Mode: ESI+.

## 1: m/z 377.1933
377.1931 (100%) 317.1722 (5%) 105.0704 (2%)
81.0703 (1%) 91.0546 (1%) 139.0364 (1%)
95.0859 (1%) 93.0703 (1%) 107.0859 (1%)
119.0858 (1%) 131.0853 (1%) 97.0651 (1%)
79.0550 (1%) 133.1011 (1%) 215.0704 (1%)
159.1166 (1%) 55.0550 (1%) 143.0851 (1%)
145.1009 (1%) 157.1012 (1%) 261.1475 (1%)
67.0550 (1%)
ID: C19H30NaO6+; most likely C19H30O6 as [M+Na]+. No structure assigned. (p = 0.99). Energy setting: 27.5.
Assigned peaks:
- 377.1931: C19H30NaO6+ (precursor)
- 317.1722: C17H26NaO4+ loss of C2H4O2
- 159.1166: C12H15+
- 157.1012: C12H13+
- 145.1009: C11H13+
- 143.0851: C11H11+
- 139.0364: C5H8NaO3+
- 133.1011: C10H13+
- 131.0853: C10H11+
- 119.0858: C9H11+
- 107.0859: C8H11+
- 105.0704: C8H9+
- 97.0651: C6H9O+
- 95.0859: C7H11+
- 93.0703: C7H9+
- 91.0546: C7H7+
- 81.0703: C6H9+
- 79.0550: C6H7+
- 67.0550: C5H7+
- 55.0550: C4H7+

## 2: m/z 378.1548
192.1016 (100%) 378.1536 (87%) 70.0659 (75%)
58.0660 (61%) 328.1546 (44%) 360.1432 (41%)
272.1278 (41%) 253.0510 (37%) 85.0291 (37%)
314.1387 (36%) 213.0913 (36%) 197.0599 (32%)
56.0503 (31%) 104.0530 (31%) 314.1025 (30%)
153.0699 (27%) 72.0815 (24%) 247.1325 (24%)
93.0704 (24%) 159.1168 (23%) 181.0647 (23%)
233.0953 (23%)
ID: The ion is C19H24NO7+. (p = 0.97). Energy setting: 27.5.
Assigned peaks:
- 378.1536: C19H24NO7+ (precursor)
- 314.1387: C18H20NO4+ loss of CH2O2 + H2O
- 314.1025: C17H16NO5+ loss of C2H8O2
- 272.1278: C16H18NO3+ loss of C3H6O4
- 247.1325: C15H19O3+ loss of C4H5NO4
- 213.0913: C14H13O2+ loss of C5H11NO5
- 197.0599: C13H9O2+ loss of C6H15NO5
- 192.1016: C11H14NO2+ loss of C8H10O5
- 181.0647: C13H9O+ loss of C6H15NO6
- 159.1168: C12H15+
- 153.0699: C12H9+
- 93.0704: C7H9+
- 85.0291: C4H5O2+
- 72.0815: C4H10N+
- 70.0659: C4H8N+
- 58.0660: C3H8N+
- 56.0503: C3H6N+

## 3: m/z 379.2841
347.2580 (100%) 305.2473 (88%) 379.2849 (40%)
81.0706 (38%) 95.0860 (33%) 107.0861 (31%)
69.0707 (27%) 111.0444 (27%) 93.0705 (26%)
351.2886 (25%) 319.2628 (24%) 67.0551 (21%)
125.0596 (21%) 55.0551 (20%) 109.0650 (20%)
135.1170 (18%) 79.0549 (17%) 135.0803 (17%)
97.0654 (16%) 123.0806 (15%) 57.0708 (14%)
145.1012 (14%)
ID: The ion is C23H39O4+. (p = 0.99). Energy setting: 27.5.
Assigned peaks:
- 379.2849: C23H39O4+ (precursor)
- 347.2580: C22H35O3+ loss of CH4O
- 319.2628: C21H35O2+ loss of C2H4O2
- 305.2473: C20H33O2+ loss of C3H6O2
- 145.1012: C11H13+
- 135.1170: C10H15+
- 135.0803: C9H11O+
- 125.0596: C7H9O2+
- 123.0806: C8H11O+
- 111.0444: C6H7O2+
- 109.0650: C7H9O+
- 107.0861: C8H11+
- 97.0654: C6H9O+
- 95.0860: C7H11+
- 93.0705: C7H9+
- 81.0706: C6H9+
- 79.0549: C6H7+
- 69.0707: C5H9+
- 67.0551: C5H7+
- 57.0708: C4H9+
- 55.0551: C4H7+

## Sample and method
Species named by the depositors: Liriodendron chinense
MS platform: Q Exactive
Study: Reference metabolome of Liriodendron chinense, several tissues, redundant spectra removed
